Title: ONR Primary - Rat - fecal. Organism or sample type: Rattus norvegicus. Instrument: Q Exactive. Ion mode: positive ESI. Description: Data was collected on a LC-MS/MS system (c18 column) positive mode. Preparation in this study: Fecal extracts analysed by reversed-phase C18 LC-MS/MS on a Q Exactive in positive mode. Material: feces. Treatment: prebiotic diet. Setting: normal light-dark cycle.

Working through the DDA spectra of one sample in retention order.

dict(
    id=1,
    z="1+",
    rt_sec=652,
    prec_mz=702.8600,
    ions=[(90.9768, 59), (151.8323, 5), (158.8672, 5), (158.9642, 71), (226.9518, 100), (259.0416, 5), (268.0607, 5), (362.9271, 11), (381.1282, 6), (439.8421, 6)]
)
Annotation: Unassigned.

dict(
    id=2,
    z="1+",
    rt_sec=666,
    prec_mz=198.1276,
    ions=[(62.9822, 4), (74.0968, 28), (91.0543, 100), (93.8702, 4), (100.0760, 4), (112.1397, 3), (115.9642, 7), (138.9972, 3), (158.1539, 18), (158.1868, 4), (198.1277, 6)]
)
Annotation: The ion is C14H16N+. Likely class: Benzene and substituted derivatives. Confidence 1.00.
Fragment ions: m/z 198.1277 C14H16N+ precursor; m/z 91.0543 C7H7+ (loss of C7H9N)

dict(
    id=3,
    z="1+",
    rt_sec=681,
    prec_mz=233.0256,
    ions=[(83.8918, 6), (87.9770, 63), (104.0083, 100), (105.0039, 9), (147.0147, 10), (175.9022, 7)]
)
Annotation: Unassigned.

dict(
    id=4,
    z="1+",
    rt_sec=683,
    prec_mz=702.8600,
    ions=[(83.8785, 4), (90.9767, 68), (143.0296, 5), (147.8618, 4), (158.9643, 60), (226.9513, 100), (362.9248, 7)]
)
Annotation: Unknown.

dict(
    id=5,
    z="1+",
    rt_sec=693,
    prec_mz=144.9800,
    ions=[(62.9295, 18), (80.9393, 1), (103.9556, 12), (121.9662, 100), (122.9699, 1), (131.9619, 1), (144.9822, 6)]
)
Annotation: Not annotated.

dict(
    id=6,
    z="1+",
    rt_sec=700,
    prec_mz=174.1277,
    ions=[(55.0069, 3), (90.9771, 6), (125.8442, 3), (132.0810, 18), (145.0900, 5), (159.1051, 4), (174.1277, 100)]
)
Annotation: C12H16N+; most likely C12H15N as [M+H]+. No structure assigned. Confidence 0.98.
Fragment ions: m/z 174.1277 C12H16N+ precursor; m/z 159.1051 C11H13N+•; m/z 132.0810 C9H10N+ (loss of C3H6)
Structure candidates for C12H15N [M+H]+, most likely first: 2,2,4-Trimethyl-1,2-dihydroquinoline, CC1=CC(C)(C)Nc2ccccc21 (0.47); C=CN=C1C(=C)C=CC=C1C(C)C (0.04); other (0.49)

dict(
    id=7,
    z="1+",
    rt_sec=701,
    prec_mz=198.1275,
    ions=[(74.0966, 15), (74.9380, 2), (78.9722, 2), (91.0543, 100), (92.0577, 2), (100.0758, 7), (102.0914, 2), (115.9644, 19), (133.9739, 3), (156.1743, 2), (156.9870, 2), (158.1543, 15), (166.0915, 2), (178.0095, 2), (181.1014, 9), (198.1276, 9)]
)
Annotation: The ion is C14H16N+. Likely class: Benzene and substituted derivatives. Confidence 1.00.
Fragment ions: m/z 198.1276 C14H16N+ precursor; m/z 181.1014 C14H13+ (loss of NH3); m/z 91.0543 C7H7+ (loss of C7H9N)

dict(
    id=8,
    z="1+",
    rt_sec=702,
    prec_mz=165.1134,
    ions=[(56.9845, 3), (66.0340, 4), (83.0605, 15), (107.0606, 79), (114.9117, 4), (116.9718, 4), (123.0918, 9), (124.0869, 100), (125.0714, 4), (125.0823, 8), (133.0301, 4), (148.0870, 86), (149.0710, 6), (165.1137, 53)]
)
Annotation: The ion is C8H13N4+. Confidence 1.00.
Fragment ions: m/z 165.1137 C8H13N4+ precursor; m/z 148.0870 C8H10N3+ (loss of NH3); m/z 125.0823 C5H9N4+ (loss of C3H4); m/z 124.0869 C6H10N3+ (loss of C2H3N); m/z 123.0918 C7H11N2+ (loss of CH2N2); m/z 107.0606 C6H7N2+ (loss of C2H6N2); m/z 83.0605 C4H7N2+ (loss of C4H6N2); m/z 66.0340 C4H4N+ (loss of C4H9N3)

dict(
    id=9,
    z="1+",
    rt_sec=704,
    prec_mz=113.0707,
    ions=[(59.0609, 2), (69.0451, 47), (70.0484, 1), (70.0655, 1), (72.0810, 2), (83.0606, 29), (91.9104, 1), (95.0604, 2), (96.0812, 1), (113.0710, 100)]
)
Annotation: The ion is C5H9N2O+. Likely class: Azoles. Confidence 1.00.
Fragment ions: m/z 113.0710 C5H9N2O+ precursor; m/z 83.0606 C4H7N2+ (loss of CH2O); m/z 69.0451 C3H5N2+ (loss of C2H4O); m/z 59.0609 C2H7N2+ (loss of C3H2O)

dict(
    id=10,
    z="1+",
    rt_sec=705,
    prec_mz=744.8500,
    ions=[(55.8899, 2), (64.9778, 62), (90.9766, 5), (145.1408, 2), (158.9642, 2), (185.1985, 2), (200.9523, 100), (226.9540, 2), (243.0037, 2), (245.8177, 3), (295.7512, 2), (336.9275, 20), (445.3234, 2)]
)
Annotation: No confident match or formula.

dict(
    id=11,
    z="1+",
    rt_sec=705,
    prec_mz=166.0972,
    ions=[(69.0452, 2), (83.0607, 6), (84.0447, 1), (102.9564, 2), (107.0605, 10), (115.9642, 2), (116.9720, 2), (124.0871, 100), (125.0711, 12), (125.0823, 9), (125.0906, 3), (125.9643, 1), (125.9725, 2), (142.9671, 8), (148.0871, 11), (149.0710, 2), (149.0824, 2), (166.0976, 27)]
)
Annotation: C8H12N3O+; most likely C8H11N3O as [M+H]+. No structure assigned. Confidence 0.88.
Fragment ions: m/z 166.0976 C8H12N3O+ precursor; m/z 148.0871 C8H10N3+ (loss of H2O); m/z 125.0711 C6H9N2O+ (loss of C2H3N); m/z 124.0871 C6H10N3+ (loss of C2H2O); m/z 107.0605 C6H7N2+ (loss of C2H5NO); m/z 83.0607 C4H7N2+ (loss of C4H5NO)
Structure candidates for C8H11N3O [M+H]+, most likely first: N-(2,5-dimethylpyrimidin-4-yl)acetamide, CC(=O)Nc1nc(C)ncc1C (in silico) (0.09); CC(=O)Nc1cnc(C)nc1C (in silico) (0.04); CC(=O)Nc1nc(C)cnc1C (in silico) (0.04); other (0.83)

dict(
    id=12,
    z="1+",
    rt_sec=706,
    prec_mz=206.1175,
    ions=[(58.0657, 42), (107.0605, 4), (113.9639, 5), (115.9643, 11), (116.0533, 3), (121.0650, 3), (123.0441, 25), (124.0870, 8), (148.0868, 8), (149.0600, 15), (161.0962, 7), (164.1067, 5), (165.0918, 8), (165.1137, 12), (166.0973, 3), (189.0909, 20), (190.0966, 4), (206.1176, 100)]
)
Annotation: The ion is C12H16NO2+. Confidence 0.99.
Fragment ions: m/z 206.1176 C12H16NO2+ precursor; m/z 189.0909 C12H13O2+ (loss of NH3); m/z 165.0918 C10H13O2+ (loss of C2H3N); m/z 164.1067 C10H14NO+ (loss of C2H2O); m/z 161.0962 C11H13O+ (loss of CH3NO); m/z 149.0600 C9H9O2+ (loss of C3H7N); m/z 123.0441 C7H7O2+ (loss of C5H9N); m/z 121.0650 C8H9O+ (loss of C4H7NO); m/z 58.0657 C3H8N+ (loss of C9H8O2)

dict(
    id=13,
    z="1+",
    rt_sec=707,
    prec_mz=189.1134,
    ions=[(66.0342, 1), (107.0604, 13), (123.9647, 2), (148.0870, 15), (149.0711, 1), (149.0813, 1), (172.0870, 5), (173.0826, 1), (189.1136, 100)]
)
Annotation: The ion is C10H13N4+. Confidence 0.99.
Fragment ions: m/z 189.1136 C10H13N4+ precursor; m/z 173.0826 C9H9N4+ (loss of CH4); m/z 172.0870 C10H10N3+ (loss of NH3); m/z 148.0870 C8H10N3+ (loss of C2H3N); m/z 107.0604 C6H7N2+ (loss of C4H6N2); m/z 66.0342 C4H4N+ (loss of C6H9N3)

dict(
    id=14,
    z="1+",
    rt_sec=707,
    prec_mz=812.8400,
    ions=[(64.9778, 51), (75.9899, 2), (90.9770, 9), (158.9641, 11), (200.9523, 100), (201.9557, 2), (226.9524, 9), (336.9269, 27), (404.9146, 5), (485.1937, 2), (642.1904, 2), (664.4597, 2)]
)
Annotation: Unknown.

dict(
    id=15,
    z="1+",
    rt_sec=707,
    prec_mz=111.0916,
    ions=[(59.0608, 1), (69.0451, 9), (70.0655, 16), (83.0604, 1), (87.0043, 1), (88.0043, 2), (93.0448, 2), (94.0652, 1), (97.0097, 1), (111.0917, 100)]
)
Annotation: The ion is C6H11N2+. Confidence 1.00.
Fragment ions: m/z 111.0917 C6H11N2+ precursor; m/z 94.0652 C6H8N+ (loss of NH3); m/z 83.0604 C4H7N2+ (loss of C2H4); m/z 70.0655 C4H8N+ (loss of C2H3N); m/z 69.0451 C3H5N2+ (loss of C3H6); m/z 59.0608 C2H7N2+ (loss of C4H4)
